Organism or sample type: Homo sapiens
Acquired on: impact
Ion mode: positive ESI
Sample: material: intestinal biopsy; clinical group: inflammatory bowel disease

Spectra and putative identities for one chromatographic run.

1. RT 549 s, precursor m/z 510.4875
strong (>30%): 236.2370 [C16H30N+] 264.2675 [C18H34N+]
medium (5-30%): 224.2366 [C15H30N+] 237.2397 252.2678 [C17H34N+] 254.2460 265.2719 282.2798 [C18H36NO+]
weak (<5%): 225.2405 255.2489 256.2619 283.2818 474.4680 492.4766 [C32H62NO2+]
ID: ceramide; Cer 32:1;O2; C32H63NO3; [M+H]+. Sum composition; the individual chains are not resolved.

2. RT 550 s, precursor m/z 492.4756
strong (>30%): 236.2356 264.2670
medium (5-30%): 169.0260 224.2362 [C15H30N+] 237.2379 252.2667 254.2467 [C16H32NO+] 265.2713 282.2760
weak (<5%): 112.9994 255.2504
ID: Fragments are those of a ceramide. Mass fits Cer 32:1;O2, C32H63NO3, as [M+H-H2O]+.

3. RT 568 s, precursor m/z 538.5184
strong (>30%): 264.2681 [C18H34N+]
medium (5-30%): 252.2682 [C17H34N+] 265.2714 282.2791 [C18H36NO+]
weak (<5%): 256.2630 283.2823 520.5059
ID: Lipid: Cer 18:1;O2/16:0 (C34H67NO3, [M+H]+).

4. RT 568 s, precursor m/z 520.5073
strong (>30%): 264.2679 [C18H34N+]
medium (5-30%): 252.2686 [C17H34N+] 265.2712 282.2789 [C18H36NO+]
weak (<5%): 250.2537 [C17H32N+] 256.2639 266.2747 283.2816 520.5042 [C34H66NO2+ (precursor)]
ID: Lipid: Cer 18:1;O2/16:0 (C34H67NO3, [M+H-H2O]+). Double-bond positions are not determined.

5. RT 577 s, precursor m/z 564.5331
strong (>30%): 262.2517 [C18H32N+] 264.2685 [C18H34N+] 562.5137
medium (5-30%): 236.2393 250.2537 [C17H32N+] 252.2709 263.2552 265.2730 280.2605 282.2779 [C18H36NO+] 310.3108 [C20H40NO+] 561.5065 564.5252
weak (<5%): 251.2547 546.5502
ID: [M+H]+ of Cer 36:2;O2, C36H69NO3 (rule-based lipid annotation).

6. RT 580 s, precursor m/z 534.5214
strong (>30%): 264.2675 [C18H34N+]
medium (5-30%): 252.2676 [C17H34N+] 265.2704 282.2787 [C18H36NO+]
weak (<5%): 250.2518 283.2813 520.5075
ID: ceramide; Cer 18:1;O2/17:0; C35H69NO3; [M+H-H2O]+.

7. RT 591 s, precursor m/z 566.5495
strong (>30%): 264.2678 [C18H34N+]
medium (5-30%): 252.2673 [C17H34N+] 265.2709 282.2790 [C18H36NO+]
weak (<5%): 236.2363 [C16H30N+] 253.2711 283.2816 548.5387
ID: Lipid: Cer 18:1;O2/18:0 (C36H71NO3, [M+H]+). Double-bond positions are not determined.

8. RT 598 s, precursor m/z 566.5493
strong (>30%): 264.2679 [C18H34N+] 284.2937 [C18H38NO+] 550.5543
medium (5-30%): 236.2362 [C16H30N+] 252.2687 [C17H34N+] 265.2709 266.2827 [C18H36N+] 282.2790 [C18H36NO+] 283.2784 285.2980 532.5436 551.5576
weak (<5%): 254.2502 302.3012 310.3144 530.5210 548.5247 564.6049
ID: Head-group and chain ions give ceramide: Cer 18:1;O2/18:0, C36H71NO3, [M+H]+.

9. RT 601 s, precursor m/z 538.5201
strong (>30%): 264.2672 [C18H34N+] 282.2779 [C18H36NO+]
medium (5-30%): 252.2667 256.2651 265.2707 266.2755 281.2941 283.2812 284.2912 299.3012 522.5266
weak (<5%): 133.1028 145.1013 253.2742 300.3096 520.5037 523.5266 536.6122
ID: [M+H]+ of Cer 18:1;O2/16:0, C34H67NO3 (rule-based lipid annotation). Double-bond positions are not determined.

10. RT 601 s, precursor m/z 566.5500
strong (>30%): 264.2665
medium (5-30%): 236.2370 [C16H30N+] 252.2655 265.2704 282.2778 [C18H36NO+] 283.2838 284.2934 [C18H38NO+] 310.3109 [C20H40NO+] 550.5507 551.5609 564.5998
weak (<5%): 266.2817 285.2942 311.3134 548.5378 [C36H70NO2+] 549.5447 563.3786
ID: Fragments are those of a ceramide. Mass fits Cer 18:1;O2/18:0, C36H71NO3, as [M+H]+.

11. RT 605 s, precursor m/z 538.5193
strong (>30%): 264.2681 [C18H34N+] 282.2769
medium (5-30%): 252.2692 [C17H34N+] 256.2661 265.2706 266.2836 [C18H36N+] 283.2819 284.2898 299.3090 522.5205 523.5228 536.6110
weak (<5%): 105.0663 147.1131 159.1153 257.2680 281.2931 521.5060
ID: ceramide; Cer 18:1;O2/16:0; C34H67NO3; [M+H]+.

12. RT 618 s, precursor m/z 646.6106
strong (>30%): 264.2679 [C18H34N+]
medium (5-30%): 252.2671 [C17H34N+] 262.2526 [C18H32N+] 265.2714 282.2790 [C18H36NO+] 628.6026 [C42H78NO2+]
weak (<5%): 263.2501 283.2810 610.5869 629.6083
ID: Lipid: Cer 18:1;O2/24:2 (C42H79NO3, [M+H]+). Double-bond positions are not determined.

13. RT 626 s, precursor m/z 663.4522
strong (>30%): 439.2024 [C26H32O4P+] 495.2655 [C30H40O4P+] 496.2675 551.3268 [C34H48O4P+] 607.3889 [C38H56O4P+]
medium (5-30%): 383.1393 [C22H24O4P+] 440.2057 497.2690 552.3296 553.3299 608.3940 663.4524 [C42H64O4P+ (precursor)]
weak (<5%): 363.1735 609.3929
ID: C42H63O4P, seen as [M+H]+. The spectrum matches Tris(2,4-di-tert-butylphenyl)phosphate, C(C)(C)(C)c1ccc(OP(=O)(Oc2ccc(C(C)(C)C)cc2C(C)(C)C)Oc2ccc(C(C)(C)C)cc2C(C)(C)C)c(C(C)(C)C)c1 (MSI level 2).

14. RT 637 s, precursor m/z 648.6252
strong (>30%): 264.2677 [C18H34N+]
medium (5-30%): 252.2689 [C17H34N+] 265.2715 282.2775 630.6161 [C42H80NO2+]
weak (<5%): 253.2710 283.2799 612.6028 631.6215
ID: [M+H]+ of Cer 18:1;O2/24:1, C42H81NO3 (rule-based lipid annotation). Double-bond positions are not determined.
